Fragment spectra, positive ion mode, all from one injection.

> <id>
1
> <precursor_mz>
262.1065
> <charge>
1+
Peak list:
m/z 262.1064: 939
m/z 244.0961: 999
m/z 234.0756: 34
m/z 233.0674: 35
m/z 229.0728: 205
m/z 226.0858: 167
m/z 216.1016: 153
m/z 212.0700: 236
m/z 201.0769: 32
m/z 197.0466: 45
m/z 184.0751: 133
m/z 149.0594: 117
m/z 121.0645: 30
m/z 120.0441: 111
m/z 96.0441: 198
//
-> Likely formula C14H15NO4 ([M+H]+, ion C14H16NO4+). (p = 0.92). Retention time: 0.9 min.
Fragment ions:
- 262.1064 = precursor
- 244.0961 = C14H14NO3+ (H2O lost)
- 229.0728 = C13H11NO3+•
- 226.0858 = C14H12NO2+ (2 H2O lost)
- 216.1016 = C13H14NO2+ (CH2O2 lost)
- 212.0700 = C13H10NO2+ (CH6O2 lost)
- 184.0751 = C12H10NO+ (C2H6O3 lost)
- 149.0594 = C9H9O2+
- 120.0441 = C7H6NO+
- 96.0441 = C5H6NO+

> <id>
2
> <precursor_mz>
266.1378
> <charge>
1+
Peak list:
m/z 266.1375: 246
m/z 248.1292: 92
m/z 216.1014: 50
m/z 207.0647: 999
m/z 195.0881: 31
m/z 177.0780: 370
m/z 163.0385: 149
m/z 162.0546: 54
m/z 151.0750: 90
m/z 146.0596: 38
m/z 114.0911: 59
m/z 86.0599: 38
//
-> The ion is C14H20NO4+. (p = 0.97). Retention time: 0.9 min.
Fragment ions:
- 266.1375 = precursor
- 216.1014 = C13H14NO2+ (CH6O2 lost)
- 207.0647 = C11H11O4+ (C3H9N lost)
- 177.0780 = C10H11NO2+•
- 163.0385 = C9H7O3+
- 162.0546 = C9H8NO2+
- 151.0750 = C9H11O2+
- 114.0911 = C6H12NO+

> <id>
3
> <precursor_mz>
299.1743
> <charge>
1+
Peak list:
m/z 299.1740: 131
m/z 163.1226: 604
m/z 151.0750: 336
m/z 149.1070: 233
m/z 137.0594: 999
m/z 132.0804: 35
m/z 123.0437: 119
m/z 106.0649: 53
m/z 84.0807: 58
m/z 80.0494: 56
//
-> The ion is C18H23N2O2+. Likely class: Phenols. (p = 0.92). Retention time: 1.0 min.
Fragment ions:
- 299.1740 = precursor
- 163.1226 = C10H15N2+
- 151.0750 = C9H11O2+
- 149.1070 = C9H13N2+
- 137.0594 = C8H9O2+
- 123.0437 = C7H7O2+
- 106.0649 = C7H8N+
- 84.0807 = C5H10N+
- 80.0494 = C5H6N+

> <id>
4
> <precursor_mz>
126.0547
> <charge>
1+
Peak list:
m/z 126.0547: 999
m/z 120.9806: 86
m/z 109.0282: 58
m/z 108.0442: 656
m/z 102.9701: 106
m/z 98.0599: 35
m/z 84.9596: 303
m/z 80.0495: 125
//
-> Likely formula C6H7NO2 ([M+H]+, ion C6H8NO2+). Likely class: Phenols. (p = 0.96). Retention time: 1.0 min.
Chance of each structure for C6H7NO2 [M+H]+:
- 4-aminobenzene-1,3-diol, Nc1ccc(O)cc1O (0.09)
- 4-Aminocatechol, Nc1ccc(O)c(O)c1 (0.09)
- 3-aminobenzene-1,2-diol, Nc1cccc(O)c1O (0.07)
- 2-aminobenzene-1,3-diol, Nc1c(O)cccc1O (0.05)
- aminohydroquinone, Nc1cc(O)ccc1O (0.04)
- something else (0.66)
Fragment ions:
- 126.0547 = precursor
- 109.0282 = C6H5O2+ (NH3 lost)
- 108.0442 = C6H6NO+ (H2O lost)
- 98.0599 = C5H8NO+ (CO lost)
- 80.0495 = C5H6N+ (CH2O2 lost)

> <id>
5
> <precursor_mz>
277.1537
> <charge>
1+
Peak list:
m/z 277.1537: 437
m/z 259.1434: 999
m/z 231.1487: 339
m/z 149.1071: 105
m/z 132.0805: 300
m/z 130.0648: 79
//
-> Likely formula C15H20N2O3 ([M+H]+, ion C15H21N2O3+). Likely class: Pyridines and derivatives. (p = 0.99). Retention time: 1.0 min.
Chance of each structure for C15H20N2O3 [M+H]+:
- 6-oxo-6-(2-pyridin-3-ylpyrrolidin-1-yl)hexanoic acid, O=C(O)CCCCC(=O)N1CCCC1c1cccnc1 (in silico) (0.24)
- something else (0.76)
Fragment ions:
- 277.1537 = precursor
- 259.1434 = C15H19N2O2+ (H2O lost)
- 231.1487 = C14H19N2O+ (CH2O2 lost)
- 149.1071 = C9H13N2+
- 132.0805 = C9H10N+
- 130.0648 = C9H8N+

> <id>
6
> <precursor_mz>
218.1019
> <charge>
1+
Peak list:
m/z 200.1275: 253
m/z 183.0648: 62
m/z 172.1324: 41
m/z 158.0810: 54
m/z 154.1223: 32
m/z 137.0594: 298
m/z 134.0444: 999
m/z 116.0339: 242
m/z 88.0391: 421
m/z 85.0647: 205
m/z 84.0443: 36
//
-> Likely formula C9H15NO5 ([M+H]+, ion C9H16NO5+). Likely class: Carboxylic acids and derivatives. (p = 0.95). Retention time: 1.0 min.
Chance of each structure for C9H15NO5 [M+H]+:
- 2-(pentanoylamino)butanedioic acid, CCCCC(=O)NC(CC(=O)O)C(=O)O (in silico) (0.23)
- something else (0.77)
Fragment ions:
- 183.0648 = C9H11O4+ (H2O + NH3 lost)
- 158.0810 = C7H12NO3+ (C2H4O2 lost)
- 137.0594 = C8H9O2+ (CH7NO3 lost)
- 134.0444 = C4H8NO4+ (C5H8O lost)
- 116.0339 = C4H6NO3+
- 88.0391 = C3H6NO2+
- 85.0647 = C5H9O+

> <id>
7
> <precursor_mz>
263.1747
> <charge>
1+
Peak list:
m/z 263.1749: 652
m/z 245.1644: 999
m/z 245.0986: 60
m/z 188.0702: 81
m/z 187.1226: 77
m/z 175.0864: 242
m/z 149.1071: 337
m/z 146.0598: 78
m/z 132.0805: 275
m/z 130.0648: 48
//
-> Likely formula C15H22N2O2 ([M+H]+, ion C15H23N2O2+). Likely class: Pyridines and derivatives. (p = 0.88). Retention time: 1.0 min.
Chance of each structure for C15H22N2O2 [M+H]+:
- CC(O)CCCC(=O)N1CCCC1c1cccnc1 (in silico) (0.08)
- CCC(O)CCC(=O)N1CCCC1c1cccnc1 (in silico) (0.07)
- CCCC(O)CC(=O)N1CCCC1c1cccnc1 (in silico) (0.03)
- something else (0.82)
Fragment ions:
- 263.1749 = precursor
- 245.1644 = C15H21N2O+ (H2O lost)
- 187.1226 = C12H15N2+ (C3H8O2 lost)
- 175.0864 = C10H11N2O+ (C5H12O lost)
- 149.1071 = C9H13N2+
- 146.0598 = C9H8NO+
- 132.0805 = C9H10N+
- 130.0648 = C9H8N+

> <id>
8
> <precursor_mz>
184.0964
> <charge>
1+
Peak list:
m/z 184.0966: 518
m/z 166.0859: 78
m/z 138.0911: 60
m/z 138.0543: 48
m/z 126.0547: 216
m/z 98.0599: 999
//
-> Likely formula C9H13NO3 ([M+H]+, ion C9H14NO3+). (p = 0.70). Retention time: 1.1 min.
Chance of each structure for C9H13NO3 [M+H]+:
- C=CCOC(=O)C1CCCC(=O)N1 (in silico) (0.07)
- prop-2-enyl 3-oxopiperidine-1-carboxylate, C=CCOC(=O)N1CCCC(=O)C1 (0.03)
- something else (0.90)
Fragment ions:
- 184.0966 = precursor
- 166.0859 = C9H12NO2+ (H2O lost)
- 138.0911 = C8H12NO+ (CH2O2 lost)
- 138.0543 = C7H8NO2+ (C2H6O lost)
- 126.0547 = C6H8NO2+ (C3H6O lost)
- 98.0599 = C5H8NO+ (C4H6O2 lost)

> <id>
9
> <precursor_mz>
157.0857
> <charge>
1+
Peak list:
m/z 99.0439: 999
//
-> The ion is C8H13O3+. (p = 1.00). Retention time: 1.1 min.
Fragment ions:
- 99.0439 = C5H7O2+ (C3H6O lost)

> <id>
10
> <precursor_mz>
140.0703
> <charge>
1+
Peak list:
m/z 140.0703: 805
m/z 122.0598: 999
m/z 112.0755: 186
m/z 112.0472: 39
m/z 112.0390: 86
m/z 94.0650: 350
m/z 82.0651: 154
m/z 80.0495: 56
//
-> Likely formula C7H9NO2 ([M+H]+, ion C7H10NO2+). (p = 0.87). Retention time: 1.2 min.
Fragment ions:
- 140.0703 = precursor
- 122.0598 = C7H8NO+ (H2O lost)
- 112.0755 = C6H10NO+ (CO lost)
- 112.0390 = C5H6NO2+ (C2H4 lost)
- 94.0650 = C6H8N+ (CH2O2 lost)
- 82.0651 = C5H8N+ (C2H2O2 lost)
- 80.0495 = C5H6N+ (C2H4O2 lost)

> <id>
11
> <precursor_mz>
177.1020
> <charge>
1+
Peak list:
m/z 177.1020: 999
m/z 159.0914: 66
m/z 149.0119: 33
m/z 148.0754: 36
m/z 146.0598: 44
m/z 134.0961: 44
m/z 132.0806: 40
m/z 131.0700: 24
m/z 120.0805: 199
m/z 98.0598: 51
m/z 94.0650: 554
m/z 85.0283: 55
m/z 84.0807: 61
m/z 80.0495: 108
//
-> The ion is C10H13N2O+. Likely class: Pyridines and derivatives. (p = 1.00). Retention time: 1.2 min.
Fragment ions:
- 177.1020 = precursor
- 159.0914 = C10H11N2+ (H2O lost)
- 148.0754 = C9H10NO+ (CH3N lost)
- 146.0598 = C9H8NO+ (CH5N lost)
- 134.0961 = C9H12N+ (HNCO lost)
- 132.0806 = C9H10N+ (CH3NO lost)
- 120.0805 = C8H10N+ (C2H3NO lost)
- 98.0598 = C5H8NO+ (C5H5N lost)
- 94.0650 = C6H8N+ (C4H5NO lost)
- 84.0807 = C5H10N+ (C5H3NO lost)
- 80.0495 = C5H6N+ (C5H7NO lost)

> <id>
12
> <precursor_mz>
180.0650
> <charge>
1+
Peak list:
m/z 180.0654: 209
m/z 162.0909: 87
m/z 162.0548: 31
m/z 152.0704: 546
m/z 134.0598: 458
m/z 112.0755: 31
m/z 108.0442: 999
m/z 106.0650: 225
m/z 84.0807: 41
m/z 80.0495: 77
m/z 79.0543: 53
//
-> The ion is C9H10NO3+. (p = 1.00). Retention time: 1.2 min.
Chance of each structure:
- alapyridaine, CC(C(=O)[O-])[n+]1cc(O)ccc1CO as [M+H-H2O]+ (0.04)
- 2-[2-formyl-5-(hydroxymethyl)pyrrol-1-yl]propanoic acid, CC(C(=O)O)n1c(C=O)ccc1CO as [M+H-H2O]+ (in silico) (0.04)
- CC1C(=O)OCc2ccc(C=O)n21 as [M+H]+ (0.03)
- something else (0.89)
Fragment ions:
- 180.0654 = precursor
- 152.0704 = C8H10NO2+ (CO lost)
- 134.0598 = C8H8NO+ (CH2O2 lost)
- 108.0442 = C6H6NO+ (C3H4O2 lost)
- 106.0650 = C7H8N+ (C2H2O3 lost)
- 80.0495 = C5H6N+
- 79.0543 = C6H7+

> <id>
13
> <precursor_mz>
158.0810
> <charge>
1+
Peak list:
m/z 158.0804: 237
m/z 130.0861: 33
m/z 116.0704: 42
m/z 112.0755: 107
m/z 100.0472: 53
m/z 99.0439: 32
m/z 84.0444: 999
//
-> The ion is C7H12NO3+. (p = 1.00). Retention time: 1.2 min.
Chance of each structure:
- ethyl (2R)-5-hydroxy-3,4-dihydro-2H-pyrrole-2-carboxylate, CCOC(=O)C1CCC(=O)N1 as [M+H]+ (0.15)
- 4-amino-5-ethoxy-5-oxopentanoic acid, CCOC(=O)C(N)CCC(=O)O as [M+H-H2O]+ (0.09)
- Poly(gamma-ethyl L-glutamate), CCOC(=O)CCC(N)C(=O)O as [M+H-H2O]+ (0.04)
- something else (0.72)
Fragment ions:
- 158.0804 = precursor
- 116.0704 = C5H10NO2+ (C2H2O lost)
- 112.0755 = C6H10NO+ (CH2O2 lost)
- 84.0444 = C4H6NO+ (C3H6O2 lost)

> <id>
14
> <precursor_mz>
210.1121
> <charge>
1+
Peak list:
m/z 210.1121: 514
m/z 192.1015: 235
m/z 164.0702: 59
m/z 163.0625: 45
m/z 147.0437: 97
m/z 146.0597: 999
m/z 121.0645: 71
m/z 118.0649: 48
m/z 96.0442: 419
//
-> Likely formula C11H15NO3 ([M+H]+, ion C11H16NO3+). (p = 0.92). Retention time: 1.2 min.
Fragment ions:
- 210.1121 = precursor
- 192.1015 = C11H14NO2+ (H2O lost)
- 164.0702 = C9H10NO2+ (C2H6O lost)
- 147.0437 = C9H7O2+ (C2H9NO lost)
- 146.0597 = C9H8NO+ (C2H8O2 lost)
- 121.0645 = C8H9O+ (C3H7NO2 lost)
- 118.0649 = C8H8N+ (C3H8O3 lost)
- 96.0442 = C5H6NO+

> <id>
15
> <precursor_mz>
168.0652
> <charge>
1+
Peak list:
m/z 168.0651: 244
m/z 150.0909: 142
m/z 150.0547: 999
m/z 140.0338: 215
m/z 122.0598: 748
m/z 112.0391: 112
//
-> Likely formula C8H9NO3 ([M+H]+, ion C8H10NO3+). (p = 0.97). Retention time: 1.2 min.
Chance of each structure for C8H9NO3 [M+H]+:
- Pyridoxal, Cc1ncc(CO)c(C=O)c1O (0.16)
- 3-(5-hydroxy-2-pyridinyl)propanoic acid, O=C(O)CCc1ccc(O)cn1 (0.06)
- 3-(3-hydroxy-2-pyridinyl)propanoic acid, O=C(O)CCc1ncccc1O (0.06)
- something else (0.72)
Fragment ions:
- 168.0651 = precursor
- 150.0547 = C8H8NO2+ (H2O lost)
- 140.0338 = C6H6NO3+ (C2H4 lost)
- 122.0598 = C7H8NO+ (CH2O2 lost)
- 112.0391 = C5H6NO2+ (C3H4O lost)

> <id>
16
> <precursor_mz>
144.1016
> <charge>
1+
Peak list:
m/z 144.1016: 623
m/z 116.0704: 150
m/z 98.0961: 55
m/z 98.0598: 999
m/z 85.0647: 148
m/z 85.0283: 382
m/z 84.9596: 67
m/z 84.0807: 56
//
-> The ion is C7H14NO2+. (p = 1.00). Retention time: 1.2 min.
Fragment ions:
- 144.1016 = precursor
- 116.0704 = C5H10NO2+ (C2H4 lost)
- 98.0961 = C6H12N+ (CH2O2 lost)
- 98.0598 = C5H8NO+ (C2H6O lost)
- 85.0647 = C5H9O+ (C2H5NO lost)
- 85.0283 = C4H5O2+ (C3H9N lost)
- 84.0807 = C5H10N+ (C2H4O2 lost)

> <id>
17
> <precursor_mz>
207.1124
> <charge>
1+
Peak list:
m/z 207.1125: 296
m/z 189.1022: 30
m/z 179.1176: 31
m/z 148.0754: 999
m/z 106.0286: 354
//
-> Likely formula C11H14N2O2 ([M+H]+, ion C11H15N2O2+). Likely class: Organooxygen compounds. (p = 0.90). Retention time: 1.2 min.
Chance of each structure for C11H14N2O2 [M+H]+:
- N-methyl-N-(4-oxo-4-pyridin-3-ylbutyl)formamide, CN(C=O)CCCC(=O)c1cccnc1 (0.44)
- something else (0.56)
Fragment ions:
- 207.1125 = precursor
- 148.0754 = C9H10NO+ (C2H5NO lost)
- 106.0286 = C6H4NO+

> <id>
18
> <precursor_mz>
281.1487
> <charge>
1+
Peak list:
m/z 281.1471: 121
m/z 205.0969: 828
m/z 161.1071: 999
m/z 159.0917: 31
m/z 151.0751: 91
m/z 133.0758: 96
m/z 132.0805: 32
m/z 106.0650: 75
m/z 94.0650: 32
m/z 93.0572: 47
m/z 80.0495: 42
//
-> Ion formula probably C14H21N2O4+. (p = 0.75). Retention time: 1.3 min.
Fragment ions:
- 281.1471 = precursor
- 205.0969 = C11H13N2O2+ (C3H8O2 lost)
- 161.1071 = C10H13N2+
- 151.0751 = C9H11O2+
- 133.0758 = C8H9N2+
- 106.0650 = C7H8N+
- 80.0495 = C5H6N+

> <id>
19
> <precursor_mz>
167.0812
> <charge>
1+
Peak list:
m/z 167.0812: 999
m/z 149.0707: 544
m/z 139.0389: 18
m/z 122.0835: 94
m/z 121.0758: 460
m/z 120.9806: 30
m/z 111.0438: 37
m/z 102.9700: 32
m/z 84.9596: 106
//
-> Likely formula C8H10N2O2 ([M+H]+, ion C8H11N2O2+). (p = 0.95). Retention time: 1.3 min.
Fragment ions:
- 167.0812 = precursor
- 149.0707 = C8H9N2O+ (H2O lost)
- 122.0835 = C7H10N2+•
- 121.0758 = C7H9N2+ (CH2O2 lost)
- 111.0438 = C6H7O2+ (C2H4N2 lost)

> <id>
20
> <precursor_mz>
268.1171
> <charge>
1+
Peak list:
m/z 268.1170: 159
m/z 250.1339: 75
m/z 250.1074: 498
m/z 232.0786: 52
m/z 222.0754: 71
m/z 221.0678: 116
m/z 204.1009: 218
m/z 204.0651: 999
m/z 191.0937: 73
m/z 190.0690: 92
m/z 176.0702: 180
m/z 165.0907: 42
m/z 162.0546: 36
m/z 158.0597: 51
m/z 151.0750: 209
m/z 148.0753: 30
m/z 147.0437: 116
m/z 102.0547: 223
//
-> Likely formula C13H17NO5 ([M+H]+, ion C13H18NO5+). (p = 0.99). Retention time: 1.3 min.
Chance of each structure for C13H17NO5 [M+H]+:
- CCOc1cc(C(=O)C(C)NCC(=O)O)ccc1O (in silico) (0.12)
- something else (0.88)
Fragment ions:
- 268.1170 = precursor
- 250.1074 = C13H16NO4+ (H2O lost)
- 222.0754 = C11H12NO4+ (C2H6O lost)
- 221.0678 = C11H11NO4+•
- 204.1009 = C12H14NO2+ (CH2O2 + H2O lost)
- 204.0651 = C11H10NO3+ (C2H8O2 lost)
- 176.0702 = C10H10NO2+ (C3H8O3 lost)
- 165.0907 = C10H13O2+
- 158.0597 = C10H8NO+
- 151.0750 = C9H11O2+
- 147.0437 = C9H7O2+
- 102.0547 = C4H8NO2+

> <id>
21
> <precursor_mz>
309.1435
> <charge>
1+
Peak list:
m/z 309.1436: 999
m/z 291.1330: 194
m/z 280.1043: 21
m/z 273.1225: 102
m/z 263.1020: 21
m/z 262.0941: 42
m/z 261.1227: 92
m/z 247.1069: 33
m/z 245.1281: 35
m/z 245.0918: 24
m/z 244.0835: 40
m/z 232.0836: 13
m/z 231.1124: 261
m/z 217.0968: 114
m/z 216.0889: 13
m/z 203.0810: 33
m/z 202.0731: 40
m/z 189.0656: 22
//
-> Likely formula C15H20N2O5 ([M+H]+, ion C15H21N2O5+). (p = 0.92). Retention time: 1.3 min.
Fragment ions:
- 309.1436 = precursor
- 291.1330 = C15H19N2O4+ (H2O lost)
- 273.1225 = C15H17N2O3+ (2 H2O lost)
- 263.1020 = C13H15N2O4+ (C2H6O lost)
- 262.0941 = C13H14N2O4+•
- 261.1227 = C14H17N2O3+ (CH4O2 lost)
- 247.1069 = C13H15N2O3+ (C2H6O2 lost)
- 245.1281 = C14H17N2O2+ (CH2O2 + H2O lost)
- 245.0918 = C13H13N2O3+ (C2H8O2 lost)
- 244.0835 = C13H12N2O3+•
- 231.1124 = C13H15N2O2+ (C2H6O3 lost)
- 217.0968 = C12H13N2O2+ (C3H8O3 lost)
- 203.0810 = C11H11N2O2+
- 202.0731 = C11H10N2O2+•
- 189.0656 = C10H9N2O2+

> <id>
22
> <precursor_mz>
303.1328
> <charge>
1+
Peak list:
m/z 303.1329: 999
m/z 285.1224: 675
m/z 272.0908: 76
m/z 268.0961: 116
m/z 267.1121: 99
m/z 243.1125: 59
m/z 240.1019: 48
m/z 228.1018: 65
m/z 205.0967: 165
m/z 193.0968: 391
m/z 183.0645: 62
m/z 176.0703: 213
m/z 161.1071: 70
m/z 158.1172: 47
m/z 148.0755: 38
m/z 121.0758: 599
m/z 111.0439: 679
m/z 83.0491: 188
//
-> Likely formula C16H18N2O4 ([M+H]+, ion C16H19N2O4+). (p = 0.89). Retention time: 1.3 min.
Fragment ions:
- 303.1329 = precursor
- 285.1224 = C16H17N2O3+ (H2O lost)
- 272.0908 = C15H14NO4+ (CH5N lost)
- 268.0961 = C16H14NO3+ (H2O + NH3 lost)
- 267.1121 = C16H15N2O2+ (2 H2O lost)
- 243.1125 = C14H15N2O2+ (C2H4O2 lost)
- 240.1019 = C15H14NO2+ (CH5NO2 lost)
- 228.1018 = C14H14NO2+ (C2H5NO2 lost)
- 205.0967 = C11H13N2O2+ (C5H6O2 lost)
- 193.0968 = C10H13N2O2+
- 183.0645 = C9H11O4+
- 176.0703 = C10H10NO2+
- 161.1071 = C10H13N2+
- 148.0755 = C9H10NO+
- 121.0758 = C7H9N2+
- 111.0439 = C6H7O2+
- 83.0491 = C5H7O+

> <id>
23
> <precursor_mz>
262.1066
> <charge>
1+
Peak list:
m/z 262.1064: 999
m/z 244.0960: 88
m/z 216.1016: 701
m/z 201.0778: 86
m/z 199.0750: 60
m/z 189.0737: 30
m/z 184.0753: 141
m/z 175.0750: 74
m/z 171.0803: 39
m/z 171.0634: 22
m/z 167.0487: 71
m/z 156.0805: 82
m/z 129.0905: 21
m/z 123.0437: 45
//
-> The ion is C14H16NO4+. (p = 0.99). Retention time: 1.4 min.
Fragment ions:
- 262.1064 = precursor
- 244.0960 = C14H14NO3+ (H2O lost)
- 216.1016 = C13H14NO2+ (CH2O2 lost)
- 201.0778 = C12H11NO2+•
- 199.0750 = C13H11O2+ (CH5NO2 lost)
- 184.0753 = C12H10NO+ (C2H6O3 lost)
- 175.0750 = C11H11O2+ (C3H5NO2 lost)
- 171.0803 = C12H11O+ (C2H5NO3 lost)
- 167.0487 = C12H7O+ (C2H9NO3 lost)
- 156.0805 = C11H10N+
- 123.0437 = C7H7O2+

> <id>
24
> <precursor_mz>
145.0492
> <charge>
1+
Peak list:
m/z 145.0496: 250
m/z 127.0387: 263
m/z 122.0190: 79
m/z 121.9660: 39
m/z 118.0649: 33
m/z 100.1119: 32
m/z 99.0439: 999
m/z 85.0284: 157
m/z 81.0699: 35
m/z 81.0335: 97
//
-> The ion is C6H9O4+. (p = 1.00). Retention time: 1.4 min.
Fragment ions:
- 145.0496 = precursor
- 127.0387 = C6H7O3+ (H2O lost)
- 99.0439 = C5H7O2+ (CH2O2 lost)
- 85.0284 = C4H5O2+ (C2H4O2 lost)
- 81.0335 = C5H5O+ (CH2O2 + H2O lost)

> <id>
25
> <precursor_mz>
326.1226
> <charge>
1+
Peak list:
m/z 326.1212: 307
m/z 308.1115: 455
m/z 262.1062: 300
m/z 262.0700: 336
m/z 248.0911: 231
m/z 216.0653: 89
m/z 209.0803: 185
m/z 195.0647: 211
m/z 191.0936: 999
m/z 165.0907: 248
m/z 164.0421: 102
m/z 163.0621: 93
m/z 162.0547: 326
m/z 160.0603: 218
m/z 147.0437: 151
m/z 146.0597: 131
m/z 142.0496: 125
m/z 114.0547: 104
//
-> Likely formula C15H19NO7 ([M+H]+, ion C15H20NO7+). Likely class: Carboxylic acids and derivatives. (p = 0.99). Retention time: 1.4 min.
Chance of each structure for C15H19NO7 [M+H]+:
- CCOc1cc(C(=O)C(C)NC(CC(=O)O)C(=O)O)ccc1O (in silico) (0.12)
- something else (0.88)
Fragment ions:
- 326.1212 = precursor
- 308.1115 = C15H18NO6+ (H2O lost)
- 262.1062 = C14H16NO4+ (CH2O2 + H2O lost)
- 262.0700 = C13H12NO5+ (C2H8O2 lost)
- 248.0911 = C13H14NO4+ (C2H6O3 lost)
- 216.0653 = C12H10NO3+
- 209.0803 = C11H13O4+
- 195.0647 = C10H11O4+
- 191.0936 = C11H13NO2+•
- 165.0907 = C10H13O2+
- 162.0547 = C9H8NO2+
- 160.0603 = C6H10NO4+
- 147.0437 = C9H7O2+
- 146.0597 = C9H8NO+
- 142.0496 = C6H8NO3+
- 114.0547 = C5H8NO2+

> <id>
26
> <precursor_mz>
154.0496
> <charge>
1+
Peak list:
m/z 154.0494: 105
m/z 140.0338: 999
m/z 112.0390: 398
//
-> Likely formula C7H7NO3 ([M+H]+, ion C7H8NO3+). Likely class: Pyridines and derivatives. (p = 0.99). Retention time: 1.4 min.
Chance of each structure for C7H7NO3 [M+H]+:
- methyl 3-hydroxypyridine-2-carboxylate, COC(=O)c1ncccc1O (0.18)
- something else (0.82)
Fragment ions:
- 154.0494 = precursor
- 140.0338 = C6H6NO3+ (CH2 lost)
- 112.0390 = C5H6NO2+ (C2H2O lost)

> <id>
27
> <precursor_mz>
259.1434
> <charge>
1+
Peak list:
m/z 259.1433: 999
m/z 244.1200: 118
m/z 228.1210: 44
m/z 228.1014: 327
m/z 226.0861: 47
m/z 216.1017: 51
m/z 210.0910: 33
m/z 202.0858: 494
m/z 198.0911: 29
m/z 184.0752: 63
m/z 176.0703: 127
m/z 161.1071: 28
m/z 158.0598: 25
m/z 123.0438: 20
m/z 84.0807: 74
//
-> Likely formula C15H18N2O2 ([M+H]+, ion C15H19N2O2+). (p = 0.83). Retention time: 1.4 min.
Fragment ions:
- 259.1433 = precursor
- 244.1200 = C14H16N2O2+•
- 228.1014 = C14H14NO2+ (CH5N lost)
- 216.1017 = C13H14NO2+ (C2H5N lost)
- 210.0910 = C14H12NO+ (CH7NO lost)
- 202.0858 = C12H12NO2+ (C3H7N lost)
- 198.0911 = C13H12NO+ (C2H7NO lost)
- 184.0752 = C12H10NO+ (C3H9NO lost)
- 176.0703 = C10H10NO2+ (C5H9N lost)
- 161.1071 = C10H13N2+ (C5H6O2 lost)
- 158.0598 = C10H8NO+
- 123.0438 = C7H7O2+
- 84.0807 = C5H10N+

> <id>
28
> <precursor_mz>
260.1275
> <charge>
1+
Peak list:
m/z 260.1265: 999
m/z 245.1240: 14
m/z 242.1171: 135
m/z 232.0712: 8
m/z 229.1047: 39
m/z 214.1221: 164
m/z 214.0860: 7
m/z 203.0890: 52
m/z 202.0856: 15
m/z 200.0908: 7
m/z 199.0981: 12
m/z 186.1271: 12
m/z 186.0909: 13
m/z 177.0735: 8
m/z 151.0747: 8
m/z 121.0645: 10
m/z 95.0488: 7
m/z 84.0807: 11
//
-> The ion is C15H18NO3+. (p = 1.00). Retention time: 1.4 min.
Fragment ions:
- 260.1265 = precursor
- 242.1171 = C15H16NO2+ (H2O lost)
- 214.1221 = C14H16NO+ (CH2O2 lost)
- 214.0860 = C13H12NO2+ (C2H6O lost)
- 202.0856 = C12H12NO2+ (C3H6O lost)
- 186.1271 = C13H16N+ (C2H2O3 lost)
- 186.0909 = C12H12NO+ (C3H6O2 lost)
- 151.0747 = C9H11O2+
- 121.0645 = C8H9O+
- 95.0488 = C6H7O+
- 84.0807 = C5H10N+

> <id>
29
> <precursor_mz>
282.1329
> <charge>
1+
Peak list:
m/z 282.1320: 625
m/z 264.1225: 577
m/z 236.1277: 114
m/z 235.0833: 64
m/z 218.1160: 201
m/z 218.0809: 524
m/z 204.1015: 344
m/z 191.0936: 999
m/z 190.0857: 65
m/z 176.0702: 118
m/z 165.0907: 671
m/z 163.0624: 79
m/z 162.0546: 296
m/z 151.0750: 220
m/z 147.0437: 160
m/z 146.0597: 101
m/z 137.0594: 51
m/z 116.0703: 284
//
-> Likely formula C14H19NO5 ([M+H]+, ion C14H20NO5+). (p = 1.00). Retention time: 1.5 min.
Fragment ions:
- 282.1320 = precursor
- 264.1225 = C14H18NO4+ (H2O lost)
- 236.1277 = C13H18NO3+ (CH2O2 lost)
- 218.0809 = C12H12NO3+ (C2H8O2 lost)
- 204.1015 = C12H14NO2+ (C2H6O3 lost)
- 191.0936 = C11H13NO2+•
- 190.0857 = C11H12NO2+ (C3H8O3 lost)
- 176.0702 = C10H10NO2+
- 165.0907 = C10H13O2+
- 162.0546 = C9H8NO2+
- 151.0750 = C9H11O2+
- 147.0437 = C9H7O2+
- 146.0597 = C9H8NO+
- 137.0594 = C8H9O2+
- 116.0703 = C5H10NO2+

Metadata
Instrument: Q Exactive
Sample metadata: extract: methanol-water (1:1); material: tobacco stain extract; method: C18 reverse phase, ESI positive, Q Exactive; run type: standard
Data set: phase2 1000 teeth
